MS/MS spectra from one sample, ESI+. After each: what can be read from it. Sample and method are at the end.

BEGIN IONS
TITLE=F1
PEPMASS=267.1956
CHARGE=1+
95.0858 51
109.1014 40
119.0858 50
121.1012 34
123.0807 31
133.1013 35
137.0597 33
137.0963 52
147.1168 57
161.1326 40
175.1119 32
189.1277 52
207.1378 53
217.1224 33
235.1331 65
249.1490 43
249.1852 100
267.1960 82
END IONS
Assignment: Composition C16H27O3+; not identified further. Observed at 524 s.
Peaks: m/z 95.0858 C7H11+; m/z 109.1014 C8H13+; m/z 119.0858 C9H11+; m/z 121.1012 C9H13+; m/z 123.0807 C8H11O+; m/z 133.1013 C10H13+; m/z 137.0597 C8H9O2+; m/z 137.0963 C9H13O+; m/z 147.1168 C11H15+; m/z 161.1326 C12H17+; m/z 189.1277 C13H17O+; m/z 207.1378 C13H19O2+; m/z 249.1852 C16H25O2+; m/z 267.1960 C16H27O3+ (precursor)

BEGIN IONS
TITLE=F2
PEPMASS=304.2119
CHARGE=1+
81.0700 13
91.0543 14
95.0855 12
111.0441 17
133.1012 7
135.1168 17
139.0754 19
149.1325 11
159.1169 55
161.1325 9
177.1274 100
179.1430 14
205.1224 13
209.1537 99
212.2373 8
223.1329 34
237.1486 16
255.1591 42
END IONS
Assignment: Ion C15H30NO5+, likely [M+NH4]+ of C15H26O5; structure open. Observed at 525 s.
Peaks: m/z 81.0700 C6H9+; m/z 91.0543 C7H7+; m/z 95.0855 C7H11+; m/z 111.0441 C6H7O2+; m/z 133.1012 C10H13+; m/z 135.1168 C10H15+; m/z 139.0754 C8H11O2+; m/z 149.1325 C11H17+; m/z 159.1169 C12H15+; m/z 161.1325 C12H17+; m/z 177.1274 C12H17O+; m/z 179.1430 C12H19O+; m/z 205.1224 C13H17O2+; m/z 209.1537 C13H21O2+; m/z 223.1329 C13H19O3+; m/z 237.1486 C14H21O3+; m/z 255.1591 C14H23O4+

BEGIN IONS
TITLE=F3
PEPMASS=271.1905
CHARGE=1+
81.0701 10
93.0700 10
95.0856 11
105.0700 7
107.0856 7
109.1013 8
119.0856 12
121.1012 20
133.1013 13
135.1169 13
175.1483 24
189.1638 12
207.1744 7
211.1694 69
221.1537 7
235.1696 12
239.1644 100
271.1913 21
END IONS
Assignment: Ion C15H27O4+, likely [M+H]+ of C15H26O4; structure open. Observed at 524 s.
Peaks: m/z 81.0701 C6H9+; m/z 93.0700 C7H9+; m/z 95.0856 C7H11+; m/z 105.0700 C8H9+; m/z 107.0856 C8H11+; m/z 109.1013 C8H13+; m/z 119.0856 C9H11+; m/z 121.1012 C9H13+; m/z 133.1013 C10H13+; m/z 135.1169 C10H15+; m/z 175.1483 C13H19+; m/z 189.1638 C14H21+; m/z 207.1744 C14H23O+; m/z 211.1694 C13H23O2+; m/z 221.1537 C14H21O2+; m/z 235.1696 C15H23O2+; m/z 239.1644 C14H23O3+; m/z 271.1913 C15H27O4+ (precursor)

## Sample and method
Source given for the study: environmental samples
Preparation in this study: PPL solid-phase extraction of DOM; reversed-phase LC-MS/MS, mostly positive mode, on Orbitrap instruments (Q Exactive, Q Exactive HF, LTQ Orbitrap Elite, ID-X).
Material: algae extract 15% in marine DOM
Method: laboratory 1
Extract: PPL solid-phase extraction
Dataset: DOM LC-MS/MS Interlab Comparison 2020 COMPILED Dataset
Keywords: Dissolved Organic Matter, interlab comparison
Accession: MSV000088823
